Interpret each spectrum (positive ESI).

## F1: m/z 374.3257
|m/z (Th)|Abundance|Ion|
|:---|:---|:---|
|81.069|4|C6H9+|
|95.084|7||
|107.086|4|C8H11+|
|121.103|8||
|123.117|4||
|135.118|11||
|137.139|4||
|149.132|4||
|247.240|31||
|265.252|67|C18H33O+|
|283.257|10||
|339.287|77||
|357.301|100|C21H41O4+|
|374.326|39|C21H44NO4+ precursor|
Ion formula C21H44NO4+; adduct and structure open. This ion alone may not settle the call. Retention 174 s.

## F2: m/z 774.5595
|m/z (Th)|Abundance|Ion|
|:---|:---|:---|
|339.288|12|C21H39O3+|
|340.293|18||
|341.296|7||
|385.277|12|C28H35N+•|
|386.280|21|C21H41NO3P+|
|387.278|18|C24H37NO3+•|
|388.261|10|C20H39NO4P+|
|389.267|9|C24H37O4+|
|390.271|4||
|510.296|4||
|589.554|100|C39H73O3+|
|594.580|13|C38H76NO3+|
|612.590|22|C38H78NO4+|
|633.524|51|C36H74O6P+|
Ion C42H81NO9P+, likely [M+H]+ of C42H80NO9P; structure open. Likely class: Glycerophospholipids. Retention 375 s.

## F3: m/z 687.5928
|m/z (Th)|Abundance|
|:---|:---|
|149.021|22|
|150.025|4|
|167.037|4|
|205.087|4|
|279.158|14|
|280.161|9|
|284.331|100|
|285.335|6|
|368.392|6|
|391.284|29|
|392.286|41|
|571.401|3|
Unassigned. Retention 247 s.

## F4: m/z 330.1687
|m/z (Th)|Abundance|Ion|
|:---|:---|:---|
|91.055|63|C7H7+|
|149.023|100|C8H5O3+|
|205.086|36|C12H13O3+|
|239.070|6||
|313.145|77|C19H21O4+|
|330.172|5|C19H24NO4+ precursor|
Ion formula C19H24NO4+; adduct and structure open. Likely class: Benzene and substituted derivatives. Retention 62 s.

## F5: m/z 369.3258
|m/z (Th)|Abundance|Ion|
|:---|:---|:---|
|171.117|12|C13H15+|
|183.118|3||
|239.180|1||
|254.199|1||
|255.212|13|C19H27+|
|284.236|36|C20H30N+|
|312.270|29|C22H34N+|
|327.074|1||
|369.326|100|C25H41N2+ precursor|
Ion C25H41N2+, likely [M+H]+ of C25H40N2; structure open. Retention 83 s.

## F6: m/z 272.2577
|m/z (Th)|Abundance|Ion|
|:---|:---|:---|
|87.044|9|C4H7O2+|
|109.109|1||
|212.237|45|C14H30N+|
|230.252|4||
|237.150|2||
|237.186|1||
|237.218|2||
|254.249|6|C16H32NO+|
|255.122|4||
|255.150|2||
|255.192|1||
|255.231|12|C16H31O2+|
|272.257|100|C16H34NO2+ precursor|
Ion C16H34NO2+, likely [M+H]+ of C16H33NO2; structure open. Retention 77 s.
Ranked candidates for C16H33NO2 [M+H]+: CCCCCCCCCCCCNCCOC(C)=O (in silico) (0.13); not listed (0.87)

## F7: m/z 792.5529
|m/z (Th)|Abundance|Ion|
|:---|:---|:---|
|184.073|12|C5H15NO4P+|
|339.284|1||
|603.525|1||
|604.533|1|C38H70NO4+|
|605.541|6||
|606.540|4||
|607.549|10|C42H71O2+|
|649.516|9||
|734.575|1||
|775.521|1||
|775.547|1||
|792.554|100|C45H79NO8P+ precursor|
The ion is best explained as C45H79NO8P+. Retention 350 s.

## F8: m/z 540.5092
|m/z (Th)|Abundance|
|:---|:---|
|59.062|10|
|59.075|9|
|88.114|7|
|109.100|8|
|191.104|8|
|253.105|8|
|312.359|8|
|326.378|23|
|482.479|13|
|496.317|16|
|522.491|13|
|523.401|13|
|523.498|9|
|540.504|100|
Not annotated. Retention 332 s.

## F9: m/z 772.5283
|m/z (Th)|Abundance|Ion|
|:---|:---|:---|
|336.290|3||
|339.291|19||
|385.275|29|C25H37O3+|
|388.261|15|C20H39NO4P+|
|434.263|2||
|506.286|1||
|508.287|2||
|587.540|2||
|631.505|11||
|754.527|2||
|772.534|100|C45H75NO7P+ precursor|
C45H74NO7P, [M+H]+: PE O-40:9 or an isomer (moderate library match). Class: ether phosphatidylethanolamine. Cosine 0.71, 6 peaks. Retention 374 s.

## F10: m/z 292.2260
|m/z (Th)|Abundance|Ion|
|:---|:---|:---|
|93.070|17|C7H9+|
|95.090|9||
|107.088|23||
|124.112|11|C8H14N+|
|135.080|10|C9H11O+|
|135.117|53|C10H15+|
|153.128|48|C10H17O+|
|201.128|7||
|215.149|12||
|257.132|11||
|257.186|25||
|275.202|75|C18H27O2+|
|275.257|13||
|292.226|100|C18H30NO2+ precursor|
Ion formula C18H30NO2+; adduct and structure open. Retention 82 s.

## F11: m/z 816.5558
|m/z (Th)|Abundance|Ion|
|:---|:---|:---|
|184.073|5||
|631.564|40|C41H75O4+|
|675.534|100||
|758.568|7||
|816.560|91|C47H79NO8P+ precursor|
phosphatidylethanolamine; PE 42:8; C47H78NO8P; [M+H]+. Only the total of carbons and double bonds is known. Retention 389 s.

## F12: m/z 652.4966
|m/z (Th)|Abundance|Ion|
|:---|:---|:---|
|89.061|2||
|256.299|13|C17H38N+|
|279.158|1||
|309.278|42|C20H37O2+|
|353.308|2||
|592.285|5||
|635.476|16|C34H67O10+|
|650.421|1||
|652.496|100|C34H70NO10+ precursor|
Ion formula C34H70NO10+; adduct and structure open. Retention 178 s.

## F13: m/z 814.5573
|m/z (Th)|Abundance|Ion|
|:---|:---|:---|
|184.072|5||
|339.291|100|C21H39O3+|
|361.273|59|C23H37O3+|
|424.382|3||
|625.510|8||
|625.539|4||
|629.521|5||
|671.483|18||
|779.503|4||
|779.530|23||
|797.528|34||
|797.570|19||
|814.545|40||
Ion C44H81NO10P+, likely [M+NH4]+ of C44H77O10P; structure open. Likely class: Glycerophospholipids. Retention 314 s.

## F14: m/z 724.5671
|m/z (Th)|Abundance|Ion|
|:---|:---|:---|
|245.223|1||
|250.253|1|C17H32N+|
|262.254|11|C18H32N+|
|280.278|1||
|340.294|1||
|532.488|1||
|544.508|11|C36H66NO2+|
|546.520|2||
|562.518|9|C36H68NO3+|
|583.467|1||
|583.500|2||
|609.524|1||
|707.540|1||
|724.567|100|C42H78NO8+ precursor|
[M+H]+ of C42H77NO8. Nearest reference: HexCer 18:2;O2/18:1; the fit is partial. Belongs to hexosylceramide. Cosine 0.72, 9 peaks. Retention 364 s.

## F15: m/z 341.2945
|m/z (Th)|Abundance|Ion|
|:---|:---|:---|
|165.066|1||
|184.113|5|C13H14N+|
|185.120|1||
|198.127|2||
|204.174|2|C14H22N+|
|212.143|8|C15H18N+|
|229.046|1||
|238.157|2||
|268.206|21|C19H26N+|
|284.237|2|C20H30N+|
|301.144|1||
|324.264|1||
|341.295|100|C23H37N2+ precursor|
Ion C23H37N2+, likely [M+H]+ of C23H36N2; structure open. Retention 65 s.
Ranked candidates for C23H36N2 [M+H]+: CC1(C)CC=C(c2cc(C3CC(C)(C)NC(C)(C)C3)ccc2N)CC1 (0.06); CCCCN=C1C(Nc2c(C(C)C)cccc2C(C)C)=C(C)CC1C (0.04); not listed (0.90)

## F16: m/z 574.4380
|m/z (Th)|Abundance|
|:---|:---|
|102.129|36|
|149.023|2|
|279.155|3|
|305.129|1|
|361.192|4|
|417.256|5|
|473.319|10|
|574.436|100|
Unassigned. Retention 277 s.

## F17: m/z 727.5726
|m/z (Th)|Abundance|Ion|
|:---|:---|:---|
|184.072|18||
|312.365|1||
|313.367|1||
|374.342|1|C25H44NO+|
|374.359|1||
|449.362|4||
|522.435|1||
|522.467|1|C29H65NO4P+|
|544.430|4||
|544.528|1||
|668.439|6||
|709.590|1||
|725.254|1||
|727.567|100|C41H80N2O6P+ precursor|
[M+H]+ of SM 36:3;O2, C41H79N2O6P (rule-based lipid annotation). Retention 332 s.

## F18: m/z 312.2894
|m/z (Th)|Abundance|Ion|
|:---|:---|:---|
|57.073|2||
|60.047|1||
|71.086|1|C5H11+|
|149.021|2||
|226.254|29|C15H32N+|
|252.268|3|C17H34N+|
|256.263|5|C16H34NO+|
|267.268|32|C18H35O+|
|270.279|16|C17H36NO+|
|271.316|2||
|294.279|2|C19H36NO+|
|295.201|5||
|295.274|2||
|312.290|100|C19H38NO2+ precursor|
Tentative composition C19H38NO2+. Retention 211 s.

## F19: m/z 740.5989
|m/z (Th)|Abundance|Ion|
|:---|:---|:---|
|250.256|4||
|264.268|6|C18H34N+|
|361.276|2|C23H37O3+|
|362.264|1||
|362.281|2|C23H38O3+•|
|378.282|1||
|379.283|2|C23H39O4+|
|548.545|3||
|560.542|18|C37H70NO2+|
|562.559|2|C37H72NO2+|
|578.549|7|C37H72NO3+|
|585.518|1||
|599.511|12||
|740.598|100|C43H82NO8+ precursor|
Head-group and chain ions give hexosylceramide: HexCer 18:1;O2/19:1, C43H81NO8, [M+H]+. Retention 415 s.

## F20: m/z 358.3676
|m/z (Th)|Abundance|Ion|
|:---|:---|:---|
|59.064|1||
|152.062|1||
|256.966|6||
|298.311|30|C19H40NO+|
|299.318|4||
|323.324|1||
|340.358|4|C22H46NO+|
|341.094|21||
|341.180|2||
|341.239|1||
|341.328|1||
|341.352|2||
|358.367|100|C22H48NO2+ precursor|
Ion formula C22H48NO2+; adduct and structure open. Retention 220 s.

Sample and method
Sample origin: Mus musculus
Time: 24 weeks of age
Strain: C57BL/6
Material: dorsal root ganglia
Treatment: high-fat diet
Data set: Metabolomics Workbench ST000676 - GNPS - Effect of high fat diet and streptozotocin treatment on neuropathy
